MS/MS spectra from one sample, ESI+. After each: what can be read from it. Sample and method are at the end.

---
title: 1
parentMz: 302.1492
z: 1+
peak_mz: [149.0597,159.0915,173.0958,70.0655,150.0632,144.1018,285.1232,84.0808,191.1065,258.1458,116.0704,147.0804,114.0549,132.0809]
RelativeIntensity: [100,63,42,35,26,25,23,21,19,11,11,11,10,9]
assignment: ["C9H9O2+","C10H11N2+","C12H13O+","C4H8N+",null,"C7H14NO2+","C16H17N2O3+ (loss of NH3)","C5H10N+","C12H15O2+",null,"C5H10NO2+","C10H11O+","C5H8NO2+","C9H10N+"]
Annotation: Tentative composition C16H20N3O3+. Confidence 0.78. RT = 2.6 min

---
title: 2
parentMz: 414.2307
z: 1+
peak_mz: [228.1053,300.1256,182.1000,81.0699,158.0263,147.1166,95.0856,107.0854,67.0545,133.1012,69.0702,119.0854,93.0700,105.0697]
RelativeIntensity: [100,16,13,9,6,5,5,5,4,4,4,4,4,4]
assignment: ["C11H18NO2S+","C14H22NO4S+","C10H16NS+","C6H9+","C6H8NO2S+","C11H15+","C7H11+","C8H11+","C5H7+","C10H13+",null,null,null,null]
Annotation: Formula only (level 4): C21H35NO5S, [M+H]+. RT = 4.6 min

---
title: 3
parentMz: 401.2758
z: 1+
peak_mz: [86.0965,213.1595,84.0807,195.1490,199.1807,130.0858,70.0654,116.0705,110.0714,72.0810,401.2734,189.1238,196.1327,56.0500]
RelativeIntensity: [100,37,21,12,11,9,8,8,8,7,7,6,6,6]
assignment: ["C5H12N+","C11H21N2O2+","C5H10N+","C11H19N2O+","C11H23N2O+","C6H12NO2+","C4H8N+","C5H10NO2+","C5H8N3+","C4H10N+","C19H37N4O5+ precursor","C8H17N2O3+","C11H18NO2+","C3H6N+"]
Annotation: Likely formula C19H36N4O5 ([M+H]+, ion C19H37N4O5+). Confidence 0.95. RT = 2.5 min

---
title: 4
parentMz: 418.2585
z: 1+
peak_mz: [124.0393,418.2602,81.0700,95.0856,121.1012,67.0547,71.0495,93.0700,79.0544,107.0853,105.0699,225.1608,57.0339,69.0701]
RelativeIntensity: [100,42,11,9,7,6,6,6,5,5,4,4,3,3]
assignment: ["C6H6NO2+","C24H36NO5+ precursor","C6H9+","C7H11+","C9H13+","C5H7+","C4H7O+","C7H9+","C6H7+","C8H11+","C8H9+",null,null,null]
Annotation: Formula C24H35NO5 ([M+H]+), rings plus double bonds: 8. No structure assigned. RT = 4.3 min

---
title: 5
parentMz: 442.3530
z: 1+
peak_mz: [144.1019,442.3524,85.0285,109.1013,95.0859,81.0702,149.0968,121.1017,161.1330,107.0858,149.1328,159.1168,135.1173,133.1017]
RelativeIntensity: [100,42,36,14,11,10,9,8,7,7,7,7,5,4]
assignment: ["C7H14NO2+","C25H48NO5+ precursor","C4H5O2+","C8H13+","C7H11+","C6H9+","C10H13O+","C9H13+","C12H17+","C8H11+","C11H17+","C12H15+","C10H15+","C10H13+"]
Annotation: The ion is C25H48NO5+. Confidence 0.97. RT = 5.4 min

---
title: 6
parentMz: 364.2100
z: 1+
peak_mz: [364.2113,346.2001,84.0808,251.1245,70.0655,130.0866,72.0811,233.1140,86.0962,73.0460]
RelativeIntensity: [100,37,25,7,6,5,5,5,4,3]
assignment: ["C18H31NNaO5+ precursor","C18H29NNaO4+ (loss of H2O)","C5H10N+","C12H20NaO4+","C4H8N+","C6H12NO2+","C4H10N+","C12H18NaO3+","C5H12N+",null]
Annotation: Likely formula C18H31NO5 ([M+Na]+, ion C18H31NNaO5+). Confidence 0.93. RT = 3.3 min

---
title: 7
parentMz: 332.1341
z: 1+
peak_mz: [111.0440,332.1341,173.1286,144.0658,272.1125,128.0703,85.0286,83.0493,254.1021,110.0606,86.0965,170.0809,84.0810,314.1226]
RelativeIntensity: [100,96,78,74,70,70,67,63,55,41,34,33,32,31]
assignment: ["C6H7O2+","C14H22NO8+ precursor",null,"C6H10NO3+","C12H18NO6+ (loss of C2H4O2)","C6H10NO2+","C4H5O2+","C5H7O+","C12H16NO5+ (loss of C2H6O3)","C6H8NO+","C5H12N+","C8H12NO3+","C5H10N+","C14H20NO7+ (loss of H2O)"]
Annotation: The ion is C14H22NO8+. Confidence 0.99. RT = 2.8 min

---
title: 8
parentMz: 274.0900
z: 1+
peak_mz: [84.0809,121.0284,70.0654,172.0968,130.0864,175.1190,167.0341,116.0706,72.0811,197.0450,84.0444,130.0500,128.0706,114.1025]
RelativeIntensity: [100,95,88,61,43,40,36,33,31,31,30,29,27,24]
assignment: ["C5H10N+","C7H5O2+","C4H8N+","C8H14NO3+","C6H12NO2+",null,"C8H7O4+","C5H10NO2+","C4H10N+","C9H9O5+ (loss of H8NNaO2)","C4H6NO+","C5H8NO3+","C6H10NO2+",null]
Annotation: The ion is C9H17NNaO7+. Another ion of the same compound would help confirm this. Confidence 0.96. RT = 0.3 min

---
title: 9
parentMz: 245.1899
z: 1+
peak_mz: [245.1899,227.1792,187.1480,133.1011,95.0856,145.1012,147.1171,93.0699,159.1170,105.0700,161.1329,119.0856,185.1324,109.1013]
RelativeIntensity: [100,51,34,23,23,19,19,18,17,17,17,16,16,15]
assignment: ["C17H25O+ precursor","C17H23+ (loss of H2O)","C14H19+ (loss of C3H6O)","C10H13+","C7H11+","C11H13+","C11H15+ (loss of C6H10O)","C7H9+","C12H15+ (loss of C5H10O)","C8H9+","C12H17+ (loss of C5H8O)","C9H11+","C14H17+ (loss of C3H8O)","C8H13+"]
Annotation: Level 3: related to the [M+H-H2O]+ ion of a known compound, CC(C=O)=CCCC(C)C1CCC(C)C12CC=C(C)C(O)C2, with -C3H6 (-42.0470 Da). Ion formula C17H25O+. The formula is firmer than the structure. RT = 7.1 min

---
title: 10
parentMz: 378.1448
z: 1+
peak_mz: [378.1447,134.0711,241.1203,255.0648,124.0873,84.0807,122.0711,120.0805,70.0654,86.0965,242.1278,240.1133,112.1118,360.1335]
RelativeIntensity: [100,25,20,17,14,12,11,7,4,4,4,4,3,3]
assignment: ["C21H20N3O4+ precursor","C7H8N3+","C14H15N3O+•","C15H11O4+","C6H10N3+","C5H10N+","C6H8N3+","C8H10N+","C4H8N+","C5H12N+","C14H16N3O+","C14H14N3O+",null,"C21H18N3O3+ (loss of H2O)"]
Annotation: Level 4: C21H19N3O4 | [M+H]+. RT = 2.6 min

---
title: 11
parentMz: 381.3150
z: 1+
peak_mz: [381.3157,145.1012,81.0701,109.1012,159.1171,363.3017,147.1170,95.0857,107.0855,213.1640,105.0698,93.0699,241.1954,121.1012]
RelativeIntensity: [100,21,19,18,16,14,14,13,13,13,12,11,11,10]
assignment: ["C27H41O+ precursor","C11H13+","C6H9+","C8H13+","C12H15+",null,"C11H15+","C7H11+","C8H11+","C16H21+","C8H9+","C7H9+","C18H25+","C9H13+"]
Annotation: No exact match. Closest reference: 22R-hydroxycholesterol (LMST01010086), CC(C)CCC(O)C(C)C1CCC2C3CC=C4CC(O)CCC4(C)C3CCC12C ([M+H-H2O]+ 385.3465), shifted by -4.0313 (-H4). Ion formula C27H41O+. The link is tentative. RT = 4.4 min

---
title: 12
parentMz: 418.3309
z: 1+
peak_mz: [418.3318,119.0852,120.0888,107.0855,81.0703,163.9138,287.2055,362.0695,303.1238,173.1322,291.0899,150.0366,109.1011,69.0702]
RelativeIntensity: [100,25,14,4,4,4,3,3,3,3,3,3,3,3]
assignment: ["C26H44NO3+ precursor","C9H11+",null,"C8H11+","C6H9+",null,null,null,null,"C13H17+",null,null,"C8H13+","C5H9+"]
Annotation: The ion is C26H44NO3+. Confidence 0.99. RT = 5.6 min

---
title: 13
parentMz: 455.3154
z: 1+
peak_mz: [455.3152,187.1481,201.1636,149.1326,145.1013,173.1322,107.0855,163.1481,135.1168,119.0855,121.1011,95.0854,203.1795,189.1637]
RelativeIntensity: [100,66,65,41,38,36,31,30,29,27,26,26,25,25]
assignment: ["C29H43O4+ precursor","C14H19+","C15H21+","C11H17+","C11H13+","C13H17+","C8H11+","C12H19+","C10H15+","C9H11+","C9H13+","C7H11+","C15H23+","C14H21+"]
Annotation: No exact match. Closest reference: arjunic acid, CC1(C)CCC2(C(=O)O)CCC3(C)C(=CCC4C5(C)CC(O)C(O)C(C)(C)C5CCC43C)C2C1O ([M+H-H2O]+ 471.3469), shifted by -16.0313 (-CH4). Ion formula C29H43O4+. The link is tentative. RT = 6.3 min

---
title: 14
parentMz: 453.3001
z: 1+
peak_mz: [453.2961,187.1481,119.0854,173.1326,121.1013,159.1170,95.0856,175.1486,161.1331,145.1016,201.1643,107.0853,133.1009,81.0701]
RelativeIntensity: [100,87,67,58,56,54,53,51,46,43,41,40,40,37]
assignment: ["C29H41O4+ precursor","C14H19+","C9H11+","C13H17+","C9H13+","C12H15+","C7H11+","C13H19+","C12H17+","C11H13+",null,"C8H11+","C10H13+","C6H9+"]
Annotation: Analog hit: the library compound | COC(=O)C1(C)CCC2(C)CCC3(C)C(=C2C1)CC(=O)C1C2(C)CCC(=O)C(C)(C)C2CCC13C | [M+H]+ | delta -30.0470 | -C2H6. That gives C29H40O4 ([M+H]+). Treat the relationship as a lead only. RT = 5.0 min

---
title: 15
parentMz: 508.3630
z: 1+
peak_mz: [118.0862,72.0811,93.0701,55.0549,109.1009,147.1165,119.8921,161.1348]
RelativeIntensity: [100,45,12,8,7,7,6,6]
assignment: ["C5H12NO2+","C4H10N+","C7H9+","C4H7+","C8H13+","C11H15+",null,null]
Annotation: The ion is C29H50NO6+. Confidence 0.98. RT = 4.8 min

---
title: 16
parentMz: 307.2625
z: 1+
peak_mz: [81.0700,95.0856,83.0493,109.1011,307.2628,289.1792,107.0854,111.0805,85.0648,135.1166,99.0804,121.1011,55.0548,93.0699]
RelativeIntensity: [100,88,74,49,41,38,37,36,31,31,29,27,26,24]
assignment: ["C6H9+","C7H11+","C5H7O+","C8H13+","C20H35O2+ precursor",null,"C8H11+","C7H11O+","C5H9O+","C10H15+","C6H11O+","C9H13+","C4H7+","C7H9+"]
Annotation: Likely formula C20H34O2 ([M+H]+, ion C20H35O2+). Confidence 0.77. RT = 3.4 min

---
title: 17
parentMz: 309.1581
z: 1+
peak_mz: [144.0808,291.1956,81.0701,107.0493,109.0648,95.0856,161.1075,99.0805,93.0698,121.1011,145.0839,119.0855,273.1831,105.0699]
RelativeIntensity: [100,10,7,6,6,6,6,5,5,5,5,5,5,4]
assignment: ["C10H10N+",null,"C6H9+","C7H7O+","C7H9O+","C7H11+","C10H13N2+","C6H11O+","C7H9+","C9H13+",null,"C9H11+",null,"C8H9+"]
Annotation: Likely formula C19H20N2O2 ([M+H]+, ion C19H21N2O2+). Confidence 0.73. RT = 4.2 min

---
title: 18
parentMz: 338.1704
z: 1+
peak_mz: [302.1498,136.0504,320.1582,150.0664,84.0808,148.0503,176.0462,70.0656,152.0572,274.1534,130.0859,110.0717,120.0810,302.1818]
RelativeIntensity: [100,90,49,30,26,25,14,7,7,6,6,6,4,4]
assignment: ["C16H20N3O3+ (loss of 2 H2O)","C6H6N3O+",null,"C7H8N3O+","C5H10N+","C7H6N3O+","C8H6N3O2+","C4H8N+",null,null,"C6H12NO2+","C5H8N3+","C8H10N+",null]
Annotation: The ion is C16H24N3O5+. Confidence 0.98. RT = 2.6 min

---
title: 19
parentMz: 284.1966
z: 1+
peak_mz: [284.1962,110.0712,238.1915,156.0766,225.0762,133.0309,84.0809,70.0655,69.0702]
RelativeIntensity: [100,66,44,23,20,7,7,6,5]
assignment: ["C14H26N3O3+ precursor","C5H8N3+","C13H24N3O+ (loss of CH2O2)","C6H10N3O2+",null,null,"C5H10N+","C4H8N+","C5H9+"]
Annotation: Tentative composition C14H26N3O3+. Likely class: Carboxylic acids and derivatives. Confidence 0.66. RT = 1.3 min

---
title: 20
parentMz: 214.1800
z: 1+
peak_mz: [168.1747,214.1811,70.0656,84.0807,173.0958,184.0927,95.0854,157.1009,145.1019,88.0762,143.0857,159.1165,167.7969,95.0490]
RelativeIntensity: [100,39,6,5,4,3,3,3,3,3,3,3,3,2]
assignment: ["C11H22N+ (loss of CH2O2)","C12H24NO2+ precursor","C4H8N+","C5H10N+",null,null,null,null,null,null,null,null,null,null]
Annotation: Likely formula C12H23NO2 ([M+H]+, ion C12H24NO2+). Confidence 0.98. RT = 3.8 min.
Chance of each structure for C12H23NO2 [M+H]+: 1-heptylpyrrolidine-2-carboxylic acid, CCCCCCCN1CCCC1C(=O)O 0.10; other 0.90

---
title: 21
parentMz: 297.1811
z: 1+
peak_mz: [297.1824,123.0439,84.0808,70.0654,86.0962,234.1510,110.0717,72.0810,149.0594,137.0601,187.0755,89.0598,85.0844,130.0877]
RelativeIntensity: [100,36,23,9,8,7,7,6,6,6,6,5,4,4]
assignment: ["C15H25N2O4+ precursor","C7H7O2+","C5H10N+","C4H8N+","C5H12N+",null,null,"C4H10N+","C9H9O2+","C8H9O2+","C12H11O2+",null,null,null]
Annotation: The ion is C15H25N2O4+. Confidence 0.99. RT = 2.5 min

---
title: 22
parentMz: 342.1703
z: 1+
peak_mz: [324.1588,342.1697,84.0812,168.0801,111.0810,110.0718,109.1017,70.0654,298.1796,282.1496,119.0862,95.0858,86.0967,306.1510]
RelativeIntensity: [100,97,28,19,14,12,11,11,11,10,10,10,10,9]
assignment: ["C20H22NO3+ (loss of H2O)","C20H24NO4+ precursor","C5H10N+","C12H10N+","C7H11O+",null,"C8H13+","C4H8N+","C19H24NO2+ (loss of CO2)","C18H20NO2+ (loss of C2H4O2)","C9H11+","C7H11+","C5H12N+",null]
Annotation: The ion is C20H24NO4+. Confidence 0.99. RT = 3.6 min

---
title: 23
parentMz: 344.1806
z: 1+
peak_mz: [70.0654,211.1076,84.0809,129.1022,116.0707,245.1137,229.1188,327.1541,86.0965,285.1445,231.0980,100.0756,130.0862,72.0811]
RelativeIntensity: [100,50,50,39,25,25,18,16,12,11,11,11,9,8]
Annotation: No annotation. RT = 0.4 min

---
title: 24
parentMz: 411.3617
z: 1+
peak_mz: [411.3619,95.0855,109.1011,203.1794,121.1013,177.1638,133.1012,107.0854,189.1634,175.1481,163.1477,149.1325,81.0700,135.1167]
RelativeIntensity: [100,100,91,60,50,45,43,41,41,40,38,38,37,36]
assignment: ["C29H47O+ precursor","C7H11+","C8H13+","C15H23+","C9H13+","C13H21+","C10H13+","C8H11+","C14H21+","C13H19+","C12H19+","C11H17+","C6H9+","C10H15+"]
Annotation: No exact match. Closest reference: Soyaspongenol C, CC1(C)C=CC2(C)CCC3(C)C(=CCC4C5(C)CCC(O)C(C)(CO)C5CCC43C)C2C1 ([M+H]+ 441.3727), shifted by -30.0106 (-CH2O). Likely C29H46O, observed as [M+H]+. The link is tentative. RT = 8.0 min

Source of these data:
Sample origin: Mus musculus
Instrument: Q Exactive
Time: pre sleep deprivation
Extract: methanol-water (1:1)
Strain: C57BL/6N
Treatment: BBS (control)
Method: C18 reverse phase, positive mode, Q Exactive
Latitude and longitude as deposited: 42.06 N, 87.67 W
Sleep: ad libitum
Material: stool
Data set: ONR Primary - Stool
Tags: sleep, GNPS, ONR, Stool, Metabolomics
Accession: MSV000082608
